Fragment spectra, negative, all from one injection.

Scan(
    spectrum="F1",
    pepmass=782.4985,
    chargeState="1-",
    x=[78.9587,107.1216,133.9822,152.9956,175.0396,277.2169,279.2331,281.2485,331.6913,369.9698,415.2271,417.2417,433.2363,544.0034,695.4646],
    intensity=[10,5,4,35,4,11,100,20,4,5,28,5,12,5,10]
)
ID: phosphatidylserine; PS 18:2_18:2; C42H74NO10P; [M-H]-. Double-bond positions are not determined. Retention time: 9.7 min. Collision energy 30.
Peak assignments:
695.4646 C39H68O8P- (loss of C3H5NO2)
433.2363 C21H38O7P-
281.2485 C18H33O2-
279.2331 C18H31O2-
277.2169 C18H29O2-
152.9956 C3H6O5P-
78.9587 O3P-

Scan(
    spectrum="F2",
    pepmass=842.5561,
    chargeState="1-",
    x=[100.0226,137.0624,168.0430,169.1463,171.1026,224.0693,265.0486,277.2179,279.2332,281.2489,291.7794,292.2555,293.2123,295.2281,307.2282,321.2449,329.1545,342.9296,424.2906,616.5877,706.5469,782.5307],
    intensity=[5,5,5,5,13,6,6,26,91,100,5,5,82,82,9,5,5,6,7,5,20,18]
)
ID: Lipid PC 36:4;O (C44H80NO9P, [M+HCOO]-); chains and positions are not fixed. Estimated probability 0.95. Retention time: 8.8 min. Collision energy 30.
Peak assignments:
782.5307 C43H77NO9P- (loss of C2H4O2)
424.2906 C20H42NO8-
321.2449 C20H33O3-
307.2282 C19H31O3-
295.2281 C18H31O3-
293.2123 C18H29O3-
281.2489 C18H33O2-
279.2332 C18H31O2-
277.2179 C18H29O2-
265.0486 C9H14O7P-
224.0693 C7H15NO5P-
171.1026 C9H15O3-
168.0430 C4H11NO4P-

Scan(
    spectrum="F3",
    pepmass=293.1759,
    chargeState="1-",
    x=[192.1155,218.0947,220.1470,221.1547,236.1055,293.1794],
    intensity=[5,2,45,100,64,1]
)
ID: Formula only (level 4): ion C17H25O4-; adduct uncertain. Retention time: 4.3 min. Collision energy 30.
Peak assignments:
293.1794 C17H25O4- precursor
236.1055 C13H16O4-•
221.1547 C14H21O2- (loss of C3H4O2)
220.1470 C14H20O2-•

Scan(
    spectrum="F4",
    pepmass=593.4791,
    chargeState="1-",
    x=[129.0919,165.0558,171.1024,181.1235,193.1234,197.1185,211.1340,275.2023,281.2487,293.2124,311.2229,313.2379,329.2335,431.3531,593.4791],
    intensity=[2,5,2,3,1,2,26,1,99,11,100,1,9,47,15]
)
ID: Composition C36H65O6-; not identified further. Likely class: Fatty Acyls. Estimated probability 1.00. Retention time: 9.1 min. Collision energy 30.
Peak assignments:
593.4791 C36H65O6- precursor
431.3531 C28H47O3-
329.2335 C18H33O5-
311.2229 C18H31O4-
293.2124 C18H29O3-
281.2487 C18H33O2-
211.1340 C12H19O3-
165.0558 C9H9O3-

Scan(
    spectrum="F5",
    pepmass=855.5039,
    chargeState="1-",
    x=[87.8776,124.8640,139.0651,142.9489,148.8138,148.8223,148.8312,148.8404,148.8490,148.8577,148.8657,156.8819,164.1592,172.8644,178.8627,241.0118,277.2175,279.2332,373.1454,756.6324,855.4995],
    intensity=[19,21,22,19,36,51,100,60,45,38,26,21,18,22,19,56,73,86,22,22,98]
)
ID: PI 18:2_18:3, C45H77O13P, [M-H]-; phosphatidylinositol by its class-specific fragments. Retention time: 8.8 min. Collision energy 30.
Peak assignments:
855.4995 C45H76O13P- precursor
373.1454 C24H21O4-
279.2332 C18H31O2-
277.2175 C18H29O2-
241.0118 C6H10O8P-

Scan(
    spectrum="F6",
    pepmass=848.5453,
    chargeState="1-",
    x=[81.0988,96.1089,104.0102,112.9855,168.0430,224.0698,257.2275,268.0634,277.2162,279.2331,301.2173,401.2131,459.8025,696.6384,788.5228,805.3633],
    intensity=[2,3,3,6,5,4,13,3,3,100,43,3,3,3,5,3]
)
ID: [M+HCOO]- of PC 18:2_20:5, C46H78NO8P (rule-based lipid annotation). Chain lengths come from the fragments; sn-positions and double-bond positions are open. Retention time: 9.7 min. Collision energy 30.
Peak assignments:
788.5228 C45H75NO8P- (loss of C2H4O2)
301.2173 C20H29O2-
279.2331 C18H31O2-
257.2275 C19H29-
224.0698 C7H15NO5P-
168.0430 C4H11NO4P-

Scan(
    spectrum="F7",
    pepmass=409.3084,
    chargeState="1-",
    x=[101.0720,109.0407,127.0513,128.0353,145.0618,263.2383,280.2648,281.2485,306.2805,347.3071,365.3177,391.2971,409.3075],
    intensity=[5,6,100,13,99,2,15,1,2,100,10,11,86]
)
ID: Composition C23H41N2O4-; not identified further. Estimated probability 1.00. Retention time: 3.6 min. Collision energy 30.
Peak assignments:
409.3075 C23H41N2O4- precursor
391.2971 C23H39N2O3- (loss of H2O)
365.3177 C22H41N2O2- (loss of CO2)
347.3071 C22H39N2O- (loss of CH2O3)
280.2648 C18H34NO-
145.0618 C5H9N2O3-
128.0353 C5H6NO3-
127.0513 C5H7N2O2-
109.0407 C5H5N2O-
101.0720 C4H9N2O-

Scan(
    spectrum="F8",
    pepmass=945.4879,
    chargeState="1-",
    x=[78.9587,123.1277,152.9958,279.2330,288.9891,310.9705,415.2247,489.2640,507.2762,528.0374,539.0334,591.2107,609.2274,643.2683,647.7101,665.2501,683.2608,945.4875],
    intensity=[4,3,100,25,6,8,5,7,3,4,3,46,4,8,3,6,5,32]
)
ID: [M+Na-2H]- of C45H82O15P2: DLCL 36:4, CCCCCC=CC=CCCCCCCCCC(=O)OCC(O)COP(=O)(O)OCC(O)COP(=O)(O)OCC(O)COC(=O)CCCCCCCCC=CC=CCCCCC, or an isomer much like it. Likely class: Glycerophospholipids. Another ion of the same compound would help confirm this. Estimated probability 0.92. Retention time: 8.5 min. Collision energy 30.
Peak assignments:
945.4875 C45H80NaO15P2- precursor
310.9705 C6H10NaO9P2-
279.2330 C18H31O2-
78.9587 O3P-

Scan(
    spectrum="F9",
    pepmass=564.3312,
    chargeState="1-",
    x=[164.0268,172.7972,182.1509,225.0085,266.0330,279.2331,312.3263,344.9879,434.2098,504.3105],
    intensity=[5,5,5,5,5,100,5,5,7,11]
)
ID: Fragments are those of a lysophosphatidylcholine. Mass fits LPC 18:2, C26H50NO7P, as [M+HCOO]-. Retention time: 5.6 min. Collision energy 30.
Peak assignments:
504.3105 C25H47NO7P- (loss of C2H4O2)
312.3263 C20H42NO-
279.2331 C18H31O2-

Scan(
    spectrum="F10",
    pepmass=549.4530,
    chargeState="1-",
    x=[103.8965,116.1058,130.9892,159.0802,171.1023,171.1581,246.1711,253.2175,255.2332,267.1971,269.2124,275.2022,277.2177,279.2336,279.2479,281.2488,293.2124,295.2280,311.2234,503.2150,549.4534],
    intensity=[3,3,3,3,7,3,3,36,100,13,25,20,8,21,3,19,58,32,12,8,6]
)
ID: Composition C34H61O5-; not identified further. Likely class: Fatty Acyls. Estimated probability 0.97. Retention time: 9.6 min. Collision energy 30.
Peak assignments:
549.4534 C34H61O5- precursor
311.2234 C18H31O4-
295.2280 C18H31O3-
293.2124 C18H29O3-
281.2488 C18H33O2-
279.2336 C18H31O2-
277.2177 C18H29O2-
275.2022 C18H27O2-
269.2124 C16H29O3-
267.1971 C16H27O3-
255.2332 C16H31O2-
253.2175 C16H29O2-
171.1023 C9H15O3-

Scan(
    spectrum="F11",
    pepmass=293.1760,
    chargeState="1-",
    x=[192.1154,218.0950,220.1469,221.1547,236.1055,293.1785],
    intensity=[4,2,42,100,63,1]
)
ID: Likely formula C17H26O4 ([M-H]-, ion C17H25O4-). Estimated probability 0.98. Retention time: 7.8 min. Collision energy 30.
Peak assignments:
293.1785 C17H25O4- precursor
236.1055 C13H16O4-•
221.1547 C14H21O2- (loss of C3H4O2)
220.1469 C14H20O2-•
Structure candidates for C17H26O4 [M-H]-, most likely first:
CC(C)(C)C1=CC(O)(CCC(=O)O)C=C(C(C)(C)C)C1=O (0.36)
CCOC(=O)C1=CC(O)(C(C)(C)C)C(=O)C(C(C)(C)C)=C1 (0.04)
(3,5-ditert-butyl-4-hydroxyphenyl) 3-hydroxypropanoate, CC(C)(C)c1cc(OC(=O)CCO)cc(C(C)(C)C)c1O (0.04)
something else (0.56)

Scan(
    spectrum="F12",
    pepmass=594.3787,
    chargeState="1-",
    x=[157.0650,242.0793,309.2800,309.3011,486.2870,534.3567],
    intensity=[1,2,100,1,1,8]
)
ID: lysophosphatidylcholine; LPC 20:1; C28H56NO7P; [M+HCOO]-. The chain is known only by its carbons and double bonds. Retention time: 5.0 min. Collision energy 30.
Peak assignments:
534.3567 C27H53NO7P- (loss of C2H4O2)
309.2800 C20H37O2-

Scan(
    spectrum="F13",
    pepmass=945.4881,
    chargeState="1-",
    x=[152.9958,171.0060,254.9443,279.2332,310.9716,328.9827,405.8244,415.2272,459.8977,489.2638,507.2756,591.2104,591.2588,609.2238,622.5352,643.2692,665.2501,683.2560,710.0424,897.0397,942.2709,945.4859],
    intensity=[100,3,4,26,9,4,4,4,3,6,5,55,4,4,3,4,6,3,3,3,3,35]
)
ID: [M+Na-2H]- of C45H82O15P2: DLCL 36:4, CCCCCC=CC=CCCCCCCCCC(=O)OCC(O)COP(=O)(O)OCC(O)COP(=O)(O)OCC(O)COC(=O)CCCCCCCCC=CC=CCCCCC, or an isomer much like it. Likely class: Glycerophospholipids. Another ion of the same compound would help confirm this. Estimated probability 0.92. Retention time: 7.9 min. Collision energy 30.
Peak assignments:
945.4859 C45H80NaO15P2- precursor
279.2332 C18H31O2-
254.9443 C3H6NaO8P2-

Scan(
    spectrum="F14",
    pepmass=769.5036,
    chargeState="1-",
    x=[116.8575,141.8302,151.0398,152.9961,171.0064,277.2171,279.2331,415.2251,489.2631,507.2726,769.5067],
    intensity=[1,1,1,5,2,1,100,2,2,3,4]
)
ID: PG 18:2_18:2, C42H75O10P, [M-H]-; phosphatidylglycerol (or its isomer BMP) by its class-specific fragments. Retention time: 9.6 min. Collision energy 30.
Peak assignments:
769.5067 C42H74O10P- precursor
279.2331 C18H31O2-
152.9961 C3H6O5P-

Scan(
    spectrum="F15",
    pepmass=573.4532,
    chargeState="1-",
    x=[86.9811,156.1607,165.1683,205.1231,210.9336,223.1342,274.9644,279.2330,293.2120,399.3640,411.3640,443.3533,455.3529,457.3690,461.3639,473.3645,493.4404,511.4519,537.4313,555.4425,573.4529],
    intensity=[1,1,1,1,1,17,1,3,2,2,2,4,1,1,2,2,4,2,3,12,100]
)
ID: Likely formula C36H62O5 ([M-H]-, ion C36H61O5-). Likely class: Fatty Acyls. Estimated probability 0.98. Retention time: 8.2 min. Collision energy 30.
Peak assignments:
573.4529 C36H61O5- precursor
555.4425 C36H59O4- (loss of H2O)
537.4313 C36H57O3- (loss of 2 H2O)
511.4519 C35H59O2- (loss of CH2O3)
493.4404 C35H57O- (loss of CH4O4)
473.3645 C30H49O4-
461.3639 C29H49O4-
457.3690 C30H49O3-
455.3529 C30H47O3-
443.3533 C29H47O3-
411.3640 C29H47O-
399.3640 C28H47O-
293.2120 C18H29O3-
279.2330 C18H31O2-
223.1342 C13H19O3-
205.1231 C13H17O2-

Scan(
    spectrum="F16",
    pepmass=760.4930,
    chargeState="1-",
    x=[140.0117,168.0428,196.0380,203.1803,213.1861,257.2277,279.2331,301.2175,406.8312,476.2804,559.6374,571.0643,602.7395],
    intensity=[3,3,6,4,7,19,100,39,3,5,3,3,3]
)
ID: Head-group and chain ions give phosphatidylethanolamine: PE 18:2_20:5, C43H72NO8P, [M-H]-. Retention time: 9.7 min. Collision energy 30.
Peak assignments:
476.2804 C23H43NO7P-
301.2175 C20H29O2-
279.2331 C18H31O2-
257.2277 C19H29-
213.1861 C13H25O2-
203.1803 C15H23-
196.0380 C5H11NO5P-

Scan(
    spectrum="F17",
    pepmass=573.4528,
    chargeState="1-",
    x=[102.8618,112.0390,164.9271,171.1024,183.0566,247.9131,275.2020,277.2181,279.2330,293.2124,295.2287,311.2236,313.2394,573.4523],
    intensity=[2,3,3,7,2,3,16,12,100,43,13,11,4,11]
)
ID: Composition C36H61O5-; not identified further. Likely class: Fatty Acyls. Estimated probability 1.00. Retention time: 9.0 min. Collision energy 30.
Peak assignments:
573.4523 C36H61O5- precursor
311.2236 C18H31O4-
295.2287 C18H31O3-
293.2124 C18H29O3-
279.2330 C18H31O2-
277.2181 C18H29O2-
275.2020 C18H27O2-
171.1024 C9H15O3-

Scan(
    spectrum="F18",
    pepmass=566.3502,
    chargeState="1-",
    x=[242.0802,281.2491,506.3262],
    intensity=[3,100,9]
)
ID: Likely formula C26H52NO7P ([M+HCOO]-, ion C27H53NO9P-). Likely class: Glycerophospholipids. Estimated probability 0.98. Retention time: 3.4 min. Collision energy 30.
Peak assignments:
506.3262 C25H49NO7P- (loss of C2H4O2)
281.2491 C18H33O2-

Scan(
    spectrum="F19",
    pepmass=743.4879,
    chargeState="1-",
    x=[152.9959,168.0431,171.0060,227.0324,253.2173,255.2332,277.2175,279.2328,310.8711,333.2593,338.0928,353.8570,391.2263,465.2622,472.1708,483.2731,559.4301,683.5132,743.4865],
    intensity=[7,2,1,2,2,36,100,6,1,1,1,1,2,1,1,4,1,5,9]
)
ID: [M-H]- of PG 16:0_18:3, C40H73O10P (rule-based lipid annotation). Retention time: 9.6 min. Collision energy 30.
Peak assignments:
743.4865 C40H72O10P- precursor
279.2328 C18H31O2-
277.2175 C18H29O2-
255.2332 C16H31O2-
152.9959 C3H6O5P-

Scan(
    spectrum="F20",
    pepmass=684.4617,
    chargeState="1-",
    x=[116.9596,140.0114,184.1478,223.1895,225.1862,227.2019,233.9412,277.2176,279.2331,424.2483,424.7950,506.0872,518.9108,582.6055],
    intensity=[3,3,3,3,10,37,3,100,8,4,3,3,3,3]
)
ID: phosphatidylethanolamine; PE 14:0_18:3; C37H68NO8P; [M-H]-. Retention time: 9.5 min. Collision energy 30.
Peak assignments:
279.2331 C18H31O2-
277.2176 C18H29O2-
227.2019 C14H27O2-
225.1862 C14H25O2-

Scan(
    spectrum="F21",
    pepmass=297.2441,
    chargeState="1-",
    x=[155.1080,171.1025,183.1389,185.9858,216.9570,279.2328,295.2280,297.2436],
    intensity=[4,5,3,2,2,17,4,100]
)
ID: Composition C18H33O3-; not identified further. Likely class: Fatty Acyls. Estimated probability 1.00. Retention time: 3.8 min. Collision energy 30.
Peak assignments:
297.2436 C18H33O3- precursor
279.2328 C18H31O2- (loss of H2O)
183.1389 C11H19O2-
171.1025 C9H15O3-
155.1080 C9H15O2-

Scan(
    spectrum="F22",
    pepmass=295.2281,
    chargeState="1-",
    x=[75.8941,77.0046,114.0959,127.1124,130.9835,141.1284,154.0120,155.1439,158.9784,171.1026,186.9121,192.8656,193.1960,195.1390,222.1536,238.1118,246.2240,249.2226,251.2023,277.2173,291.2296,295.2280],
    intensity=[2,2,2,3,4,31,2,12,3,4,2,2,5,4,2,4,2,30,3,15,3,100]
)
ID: Composition C18H31O3-; not identified further. Likely class: Fatty Acyls. Estimated probability 1.00. Retention time: 3.9 min. Collision energy 30.
Peak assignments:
295.2280 C18H31O3- precursor
277.2173 C18H29O2- (loss of H2O)
251.2023 C16H27O2- (loss of C2H4O)
249.2226 C17H29O- (loss of CH2O2)
195.1390 C12H19O2-
193.1960 C14H25-
171.1026 C9H15O3-
155.1439 C10H19O-
141.1284 C9H17O-
127.1124 C8H15O-

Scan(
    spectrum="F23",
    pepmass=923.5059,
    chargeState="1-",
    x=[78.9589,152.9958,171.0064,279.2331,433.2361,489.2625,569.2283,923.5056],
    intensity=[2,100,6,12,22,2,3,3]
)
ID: [M-H]- of C45H82O15P2: DLCL 36:4, CCCCCC=CC=CCCCCCCCCC(=O)OCC(O)COP(=O)(O)OCC(O)COP(=O)(O)OCC(O)COC(=O)CCCCCCCCC=CC=CCCCCC, or an isomer much like it. Likely class: Glycerophospholipids. Estimated probability 0.99. Retention time: 7.7 min. Collision energy 30.
Peak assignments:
923.5056 C45H81O15P2- precursor
279.2331 C18H31O2-
171.0064 C3H8O6P-
152.9958 C3H6O5P-
Structure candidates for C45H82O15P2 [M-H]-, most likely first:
DLCL 36:4, CCCCCC=CC=CCCCCCCCCC(=O)OCC(O)COP(=O)(O)OCC(O)COP(=O)(O)OCC(O)COC(=O)CCCCCCCCC=CC=CCCCCC (0.42)
something else (0.58)

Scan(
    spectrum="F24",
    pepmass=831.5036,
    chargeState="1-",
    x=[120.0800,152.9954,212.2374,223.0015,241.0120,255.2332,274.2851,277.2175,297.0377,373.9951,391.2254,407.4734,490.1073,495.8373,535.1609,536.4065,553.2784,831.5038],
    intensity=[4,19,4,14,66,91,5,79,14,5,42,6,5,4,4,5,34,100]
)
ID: phosphatidylinositol; PI 16:0_18:3; C43H77O13P; [M-H]-. Retention time: 9.3 min. Collision energy 30.
Peak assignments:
831.5038 C43H76O13P- precursor
553.2784 C25H46O11P-
535.1609 C22H32O13P-
297.0377 C9H14O9P-
277.2175 C18H29O2-
255.2332 C16H31O2-
241.0120 C6H10O8P-
223.0015 C6H8O7P-
152.9954 C3H6O5P-

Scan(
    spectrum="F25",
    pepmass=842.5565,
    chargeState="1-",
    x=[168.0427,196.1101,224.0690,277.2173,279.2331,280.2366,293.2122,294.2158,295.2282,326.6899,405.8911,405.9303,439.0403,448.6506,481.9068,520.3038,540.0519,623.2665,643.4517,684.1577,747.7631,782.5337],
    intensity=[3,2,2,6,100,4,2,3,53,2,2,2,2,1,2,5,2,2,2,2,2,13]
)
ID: Lipid PC 36:4;O (C44H80NO9P, [M+HCOO]-); chains and positions are not fixed. Estimated probability 0.95. Retention time: 7.9 min. Collision energy 30.
Peak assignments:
782.5337 C43H77NO9P- (loss of C2H4O2)
520.3038 C25H47NO8P-
295.2282 C18H31O3-
279.2331 C18H31O2-
277.2173 C18H29O2-

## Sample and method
Species: Helicoverpa armigera
Mass spectrometer: Thermo Fusion Tribrid Orbitrap
Preparation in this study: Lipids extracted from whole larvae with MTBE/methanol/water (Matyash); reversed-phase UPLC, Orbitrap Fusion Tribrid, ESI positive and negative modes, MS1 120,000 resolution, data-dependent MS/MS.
Method: negative mode
Medium: artificial diet
Material: whole larvae
Time: late response (48 h)
Treatment: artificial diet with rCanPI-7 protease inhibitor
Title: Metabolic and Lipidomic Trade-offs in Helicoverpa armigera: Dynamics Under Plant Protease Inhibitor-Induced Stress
